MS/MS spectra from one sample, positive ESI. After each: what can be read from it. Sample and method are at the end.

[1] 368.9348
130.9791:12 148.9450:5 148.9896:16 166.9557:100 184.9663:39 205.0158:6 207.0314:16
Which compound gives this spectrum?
No annotation. It comes off at 2.3 min.

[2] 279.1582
57.0706:15[C4H9+] 115.9577:11 117.9547:5 133.9680:7 149.0233:100[C8H5O3+] 150.0267:4 151.9377:4
What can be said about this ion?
Ion C16H23O4+, likely [M+H]+ of C16H22O4; structure open. Likely class: Benzene and substituted derivatives. (p = 0.92). It comes off at 2.4 min.
Possible structures for C16H22O4 [M+H]+ (probability): Dibutyl phthalate, CCCCOC(=O)c1ccccc1C(=O)OCCCC: 21%; Diisobutyl phthalate, CC(C)COC(=O)c1ccccc1C(=O)OCC(C)C: 13%; 2-Methyl butyl propyl phthalate, CCCOC(=O)c1ccccc1C(=O)OCC(C)CC: 5%; Octyl hydrogen phthalate, CCCCCCCCOC(=O)c1ccccc1C(=O)O: 4%; something else: 57%

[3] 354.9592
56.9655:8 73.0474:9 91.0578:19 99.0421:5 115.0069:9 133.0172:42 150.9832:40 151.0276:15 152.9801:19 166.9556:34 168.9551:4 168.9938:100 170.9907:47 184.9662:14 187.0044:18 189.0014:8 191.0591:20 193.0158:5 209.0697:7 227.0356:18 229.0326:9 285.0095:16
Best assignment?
Unassigned. It comes off at 2.4 min.

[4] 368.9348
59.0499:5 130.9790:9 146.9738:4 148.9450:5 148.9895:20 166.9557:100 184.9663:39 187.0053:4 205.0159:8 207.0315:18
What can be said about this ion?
Unknown. It comes off at 2.4 min.

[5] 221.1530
56.9656:9 57.0706:99[C4H9+] 59.0497:10[C3H7O+] 69.0706:20[C5H9+] 74.9314:8 81.0704:10[C6H9+] 83.0860:32[C6H11+] 93.0702:8[C7H9+] 95.0861:11[C7H11+] 107.0858:25[C8H11+] 109.0653:15[C7H9O+] 109.1015:46[C8H13+] 111.0807:82[C7H11O+] 119.0857:15[C9H11+] 121.0650:41[C8H9O+] 121.1014:18[C9H13+] 123.0805:15[C8H11O+] 123.1169:10[C9H15+] 130.9791:14 133.1012:22[C10H13+] 134.1093:9 135.0806:13[C9H11O+] 135.1171:9[C10H15+] 137.0598:10[C8H9O2+] 137.0961:83[C9H13O+] 148.9895:23 151.1117:13[C10H15O+] 153.0910:42[C9H13O2+] 161.0961:59[C11H13O+] 165.0909:53[C10H13O2+] 175.1482:56[C13H19+] 179.1069:11[C11H15O2+] 193.1588:100[C13H21O+] 203.1436:10[C14H19O+] 205.1587:8 221.1535:36[precursor]
Best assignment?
Composition C14H21O2+; not identified further. (p = 1.00). It comes off at 2.4 min.

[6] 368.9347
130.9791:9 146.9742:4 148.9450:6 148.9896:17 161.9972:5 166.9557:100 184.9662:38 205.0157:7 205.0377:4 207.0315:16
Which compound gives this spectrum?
Unassigned. It comes off at 2.4 min.

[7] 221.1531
55.0550:8[C4H7+] 56.9655:7 57.0706:97[C4H9+] 59.0499:8[C3H7O+] 69.0705:17[C5H9+] 74.9315:8 83.0497:9[C5H7O+] 83.0860:31[C6H11+] 95.0859:10[C7H11+] 107.0858:22[C8H11+] 109.0651:14[C7H9O+] 109.1014:43[C8H13+] 111.0807:84[C7H11O+] 119.0858:19[C9H11+] 121.0651:36[C8H9O+] 121.1013:19[C9H13+] 123.0804:17[C8H11O+] 123.1167:9[C9H15+] 130.9792:13 133.1012:17[C10H13+] 134.1096:9 135.0804:13[C9H11O+] 135.1172:12[C10H15+] 137.0592:11[C8H9O2+] 137.0961:77[C9H13O+] 148.9895:15 151.1117:20[C10H15O+] 153.0911:45[C9H13O2+] 161.0959:54[C11H13O+] 165.0910:60[C10H13O2+] 175.1480:56[C13H19+] 193.1586:100[C13H21O+] 194.1619:7 203.1435:9[C14H19O+] 205.1588:8 221.1532:38[precursor]
Annotation?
Composition C14H21O2+; not identified further. (p = 1.00). It comes off at 2.4 min.

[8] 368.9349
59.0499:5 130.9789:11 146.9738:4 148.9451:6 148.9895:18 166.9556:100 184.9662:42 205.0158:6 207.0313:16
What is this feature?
No annotation. It comes off at 2.4 min.

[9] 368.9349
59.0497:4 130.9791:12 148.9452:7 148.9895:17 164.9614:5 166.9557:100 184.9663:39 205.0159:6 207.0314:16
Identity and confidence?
No annotation. It comes off at 2.5 min.

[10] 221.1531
55.0549:6[C4H7+] 57.0706:96[C4H9+] 59.0498:7[C3H7O+] 69.0706:18[C5H9+] 81.0704:9[C6H9+] 83.0860:26[C6H11+] 93.0702:7[C7H9+] 95.0858:12[C7H11+] 107.0858:23[C8H11+] 109.0651:13[C7H9O+] 109.1015:38[C8H13+] 111.0807:77[C7H11O+] 119.0856:15[C9H11+] 121.0650:37[C8H9O+] 121.1012:14[C9H13+] 123.0808:13[C8H11O+] 123.1170:10[C9H15+] 130.9790:12 133.1012:19[C10H13+] 134.1095:8 135.0803:13[C9H11O+] 135.1169:9[C10H15+] 137.0598:7[C8H9O2+] 137.0961:66[C9H13O+] 148.9893:18 151.0754:7[C9H11O2+] 151.1119:14[C10H15O+] 153.0910:43[C9H13O2+] 161.0959:49[C11H13O+] 165.0911:48[C10H13O2+] 175.1480:50[C13H19+] 179.1064:7[C11H15O2+] 193.1587:100[C13H21O+] 203.1438:11[C14H19O+] 205.1585:8 221.1535:32[precursor]
What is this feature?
Composition C14H21O2+; not identified further. (p = 1.00). It comes off at 2.5 min.

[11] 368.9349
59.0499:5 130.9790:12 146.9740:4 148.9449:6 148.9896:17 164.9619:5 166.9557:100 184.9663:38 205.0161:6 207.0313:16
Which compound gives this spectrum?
No confident match or formula. It comes off at 2.5 min.

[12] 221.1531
55.0549:8[C4H7+] 56.9654:8 57.0706:93[C4H9+] 59.0498:8[C3H7O+] 69.0705:17[C5H9+] 83.0497:7[C5H7O+] 83.0860:29[C6H11+] 95.0860:10[C7H11+] 107.0859:24[C8H11+] 109.0650:14[C7H9O+] 109.1015:42[C8H13+] 111.0807:86[C7H11O+] 119.0857:17[C9H11+] 121.0649:39[C8H9O+] 121.1014:17[C9H13+] 123.0805:16[C8H11O+] 123.1167:11[C9H15+] 130.9793:8 133.1011:20[C10H13+] 134.1093:10 135.0806:13[C9H11O+] 135.1170:13[C10H15+] 137.0599:8[C8H9O2+] 137.0961:69[C9H13O+] 148.9891:12 151.0759:8[C9H11O2+] 151.1115:13[C10H15O+] 153.0910:43[C9H13O2+] 161.0961:36[C11H13O+] 165.0910:53[C10H13O2+] 175.1482:49[C13H19+] 179.1075:9[C11H15O2+] 193.1588:100[C13H21O+] 203.1428:12[C14H19O+] 205.1590:8 221.1535:32[precursor]
Best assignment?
Composition C14H21O2+; not identified further. (p = 1.00). It comes off at 2.5 min.

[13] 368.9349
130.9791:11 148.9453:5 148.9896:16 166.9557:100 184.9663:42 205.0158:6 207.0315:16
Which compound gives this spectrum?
Unknown. It comes off at 2.5 min.

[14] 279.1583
57.0706:15[C4H9+] 115.9576:11 117.9547:6 133.9270:6 133.9680:6 149.0233:100[C8H5O3+] 150.0267:6 151.9375:6
Annotation?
Ion C16H23O4+, likely [M+H]+ of C16H22O4; structure open. Likely class: Benzene and substituted derivatives. (p = 0.91). It comes off at 2.5 min.
Possible structures for C16H22O4 [M+H]+ (probability): Dibutyl phthalate, CCCCOC(=O)c1ccccc1C(=O)OCCCC: 9%; Diisobutyl phthalate, CC(C)COC(=O)c1ccccc1C(=O)OCC(C)C: 8%; something else: 83%

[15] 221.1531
56.9654:10 57.0706:79[C4H9+] 59.0499:8[C3H7O+] 69.0706:17[C5H9+] 74.9315:8 81.0703:9[C6H9+] 83.0861:27[C6H11+] 93.0703:7[C7H9+] 95.0861:10[C7H11+] 107.0857:24[C8H11+] 109.0653:14[C7H9O+] 109.1014:45[C8H13+] 111.0807:77[C7H11O+] 119.0856:16[C9H11+] 121.0649:39[C8H9O+] 121.1013:15[C9H13+] 123.0805:16[C8H11O+] 123.1170:10[C9H15+] 133.1013:22[C10H13+] 134.1090:10 135.0805:15[C9H11O+] 135.1170:11[C10H15+] 137.0602:8[C8H9O2+] 137.0961:77[C9H13O+] 148.9892:9 151.0756:9[C9H11O2+] 151.1114:14[C10H15O+] 153.0909:41[C9H13O2+] 161.0960:38[C11H13O+] 165.0910:55[C10H13O2+] 175.1481:54[C13H19+] 193.1586:100[C13H21O+] 203.1431:13[C14H19O+] 203.8939:8 205.1591:13 221.1531:39[precursor]
What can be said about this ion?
Composition C14H21O2+; not identified further. (p = 1.00). It comes off at 2.5 min.

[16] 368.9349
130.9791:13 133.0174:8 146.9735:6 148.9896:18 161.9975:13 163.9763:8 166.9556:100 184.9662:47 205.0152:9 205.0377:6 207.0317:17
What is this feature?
No annotation. It comes off at 2.5 min.

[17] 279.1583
57.0706:15[C4H9+] 115.9577:12 117.9546:6 131.9298:6 133.9270:9 133.9679:8 149.0233:100[C8H5O3+] 149.9404:6 150.0267:5 151.9374:10
Best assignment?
Ion C16H23O4+, likely [M+H]+ of C16H22O4; structure open. (p = 0.92). It comes off at 2.5 min.
Possible structures for C16H22O4 [M+H]+ (probability): Dibutyl phthalate, CCCCOC(=O)c1ccccc1C(=O)OCCCC: 9%; Diisobutyl phthalate, CC(C)COC(=O)c1ccccc1C(=O)OCC(C)C: 6%; something else: 85%

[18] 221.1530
55.0548:7[C4H7+] 56.9655:9 57.0706:90[C4H9+] 59.0498:8[C3H7O+] 69.0705:16[C5H9+] 74.9315:8 81.0703:7[C6H9+] 83.0860:29[C6H11+] 95.0859:9[C7H11+] 107.0858:24[C8H11+] 109.0650:13[C7H9O+] 109.1014:47[C8H13+] 111.0807:79[C7H11O+] 119.0857:16[C9H11+] 121.0649:38[C8H9O+] 121.1014:15[C9H13+] 123.0804:12[C8H11O+] 123.1166:10[C9H15+] 130.9788:7 133.1012:17[C10H13+] 134.1091:11 135.0804:15[C9H11O+] 135.1171:13[C10H15+] 137.0601:9[C8H9O2+] 137.0961:72[C9H13O+] 148.9893:12 151.0753:8[C9H11O2+] 151.1117:14[C10H15O+] 153.0909:45[C9H13O2+] 161.0959:39[C11H13O+] 165.0910:52[C10H13O2+] 175.1481:51[C13H19+] 193.1587:100[C13H21O+] 203.1430:11[C14H19O+] 205.1590:10 221.1530:37[precursor]
Best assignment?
Composition C14H21O2+; not identified further. (p = 1.00). It comes off at 2.5 min.

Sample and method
Source given for the study: environmental samples
Study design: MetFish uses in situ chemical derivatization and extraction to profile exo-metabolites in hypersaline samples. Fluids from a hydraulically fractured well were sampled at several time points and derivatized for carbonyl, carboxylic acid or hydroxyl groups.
Sample: method: carbonyl derivatization; material: fracking fluid
Title: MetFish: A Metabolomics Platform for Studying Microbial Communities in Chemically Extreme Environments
